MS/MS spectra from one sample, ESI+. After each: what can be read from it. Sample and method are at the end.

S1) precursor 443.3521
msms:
- {mz: 69.0703, intensity: 302, label: "C5H9+"}
- {mz: 81.0702, intensity: 137, label: "C6H9+"}
- {mz: 83.0856, intensity: 122, label: "C6H11+"}
- {mz: 95.0856, intensity: 131, label: "C7H11+"}
- {mz: 109.1014, intensity: 109, label: "C8H13+"}
- {mz: 149.0965, intensity: 163, label: "C10H13O+"}
- {mz: 151.0757, intensity: 609, label: "C9H11O2+"}
- {mz: 165.0914, intensity: 999, label: "C10H13O2+"}
- {mz: 166.0947, intensity: 174}
- {mz: 175.0759, intensity: 89, label: "C11H11O2+"}
- {mz: 181.0863, intensity: 91, label: "C10H13O3+"}
- {mz: 189.0914, intensity: 105, label: "C12H13O2+"}
- {mz: 191.1071, intensity: 115, label: "C12H15O2+"}
- {mz: 203.1072, intensity: 165, label: "C13H15O2+"}
Annotation: The ion is C29H47O3+. Class: Prenol lipids. (p = 1.00). tR 351 s.

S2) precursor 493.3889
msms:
- {mz: 67.0546, intensity: 183, label: "C5H7+"}
- {mz: 69.0703, intensity: 435, label: "C5H9+"}
- {mz: 81.0701, intensity: 470, label: "C6H9+"}
- {mz: 83.0857, intensity: 149, label: "C6H11+"}
- {mz: 90.9767, intensity: 200}
- {mz: 95.0855, intensity: 253, label: "C7H11+"}
- {mz: 97.1014, intensity: 178, label: "C7H13+"}
- {mz: 109.0650, intensity: 180, label: "C7H9O+"}
- {mz: 109.1015, intensity: 236, label: "C8H13+"}
- {mz: 133.1017, intensity: 156, label: "C10H13+"}
- {mz: 137.0600, intensity: 398, label: "C8H9O2+"}
- {mz: 149.0965, intensity: 999, label: "C10H13O+"}
- {mz: 165.0916, intensity: 366, label: "C10H13O2+"}
- {mz: 189.1642, intensity: 153, label: "C14H21+"}
Annotation: Formula only (level 4): ion C30H53O5+; adduct uncertain. tR 369 s.

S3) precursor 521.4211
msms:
- {mz: 69.0702, intensity: 999, label: "C5H9+"}
- {mz: 81.0701, intensity: 346, label: "C6H9+"}
- {mz: 90.9767, intensity: 216}
- {mz: 95.0856, intensity: 307, label: "C7H11+"}
- {mz: 97.1013, intensity: 220, label: "C7H13+"}
- {mz: 109.1014, intensity: 247, label: "C8H13+"}
- {mz: 119.0857, intensity: 191, label: "C9H11+"}
- {mz: 121.1014, intensity: 194, label: "C9H13+"}
- {mz: 133.1015, intensity: 198, label: "C10H13+"}
- {mz: 139.1122, intensity: 229, label: "C9H15O+"}
- {mz: 147.1170, intensity: 207, label: "C11H15+"}
- {mz: 189.1642, intensity: 240, label: "C14H21+"}
- {mz: 317.2071, intensity: 245}
- {mz: 347.2945, intensity: 372, label: "C23H39O2+"}
Annotation: The ion is C32H57O5+. (p = 0.93). tR 379 s.

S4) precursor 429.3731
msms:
- {mz: 69.0702, intensity: 63, label: "C5H9+"}
- {mz: 81.0702, intensity: 52, label: "C6H9+"}
- {mz: 90.9768, intensity: 156}
- {mz: 95.0857, intensity: 48, label: "C7H11+"}
- {mz: 109.1015, intensity: 57, label: "C8H13+"}
- {mz: 149.0964, intensity: 999, label: "C10H13O+"}
- {mz: 150.0998, intensity: 213}
- {mz: 158.9643, intensity: 109}
- {mz: 175.1123, intensity: 106, label: "C12H15O+"}
- {mz: 189.1279, intensity: 719, label: "C13H17O+"}
- {mz: 190.1311, intensity: 144}
- {mz: 203.1435, intensity: 85, label: "C14H19O+"}
- {mz: 226.9516, intensity: 91}
- {mz: 273.2215, intensity: 51, label: "C19H29O+"}
Annotation: The ion is C29H49O2+. (p = 1.00). tR 328 s.
Possible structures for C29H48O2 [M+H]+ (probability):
CC(C)=CCCC(C)CCCC(C)CCCC1(C)CCc2c(C)c(O)c(C)c(C)c2O1 9%
Cc1cc(C)c2c(c1C)OC(C)(CCCC(C)CCCC(C)CCCC1(C)CO1)CC2 (in silico) 6%
Cc1cc(C)c2c(c1C)OC(C)(CCCC(C)CCCC(C)CCCC(C)C=O)CC2 (in silico) 4%
something else 81%

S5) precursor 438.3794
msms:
- {mz: 71.0858, intensity: 46, label: "C5H11+"}
- {mz: 89.0598, intensity: 999}
- {mz: 90.0632, intensity: 37}
- {mz: 90.9768, intensity: 78}
- {mz: 97.1014, intensity: 32}
- {mz: 133.0863, intensity: 695}
- {mz: 134.0896, intensity: 49}
- {mz: 151.0970, intensity: 34}
- {mz: 155.0106, intensity: 33}
- {mz: 158.9645, intensity: 33}
- {mz: 177.1125, intensity: 115}
- {mz: 195.1229, intensity: 41, label: "C8H19O5+"}
- {mz: 239.1491, intensity: 815, label: "C10H23O6+"}
- {mz: 240.1525, intensity: 91}
Annotation: Likely formula C23H48O6 ([M+NH4]+, ion C23H52NO6+). (p = 0.94). tR 387 s.
Possible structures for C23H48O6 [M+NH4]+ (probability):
2-[2-[2-[2-(2-tridecoxyethoxy)ethoxy]ethoxy]ethoxy]ethanol, CCCCCCCCCCCCCOCCOCCOCCOCCOCCO 22%
CCCCCCCCCCCC(C)OCCOCCOCCOCCOCCO (in silico) 5%
something else 73%

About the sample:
Source: Homo sapiens
Instrument: Q Exactive
Study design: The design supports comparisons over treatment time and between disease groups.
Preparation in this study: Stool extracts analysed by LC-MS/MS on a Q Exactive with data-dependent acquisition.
Time: week 2
Material: feces
Clinical group: inflammatory bowel disease
Study: Untargeted Metabolomics Samples UCSD
